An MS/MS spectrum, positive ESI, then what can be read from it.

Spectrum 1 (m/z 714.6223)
{341.3056, 100}
{369.3523, 71} [C27H45+]
{129.0550, 40}
{95.0863, 36} [C7H11+]
{413.3266, 34} [C31H41+]
{59.0614, 32}
{71.0864, 31} [C5H11+]
{57.0708, 27} [C4H9+]
{81.0706, 26} [C6H9+]
{147.1169, 25} [C11H15+]
{85.1020, 24} [C6H13+]
{109.1018, 23} [C8H13+]
{161.1327, 19} [C12H17+]
{395.3147, 16}
{370.3555, 16}
{69.0706, 16} [C5H9+]
{73.0291, 15} [C3H5O2+]
{679.5862, 15} [C49H75O+ (loss of H2O + NH3)]
{97.1017, 14} [C7H13+]
{135.1173, 13} [C10H15+]
{83.0861, 12} [C6H11+]
{342.3099, 12}
{111.1174, 12} [C8H15+]
{67.0549, 11} [C5H7+]
{57.0342, 10} [C3H5O+]
{123.1171, 9} [C9H15+]
{121.1018, 9} [C9H13+]
{107.0862, 9} [C8H11+]
Lipid: CE 22:6 (C49H76O2, [M+NH4]+). Eluted at 14.7 min.

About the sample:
Organism: Homo sapiens
Instrument: Q-Exactive
Preparation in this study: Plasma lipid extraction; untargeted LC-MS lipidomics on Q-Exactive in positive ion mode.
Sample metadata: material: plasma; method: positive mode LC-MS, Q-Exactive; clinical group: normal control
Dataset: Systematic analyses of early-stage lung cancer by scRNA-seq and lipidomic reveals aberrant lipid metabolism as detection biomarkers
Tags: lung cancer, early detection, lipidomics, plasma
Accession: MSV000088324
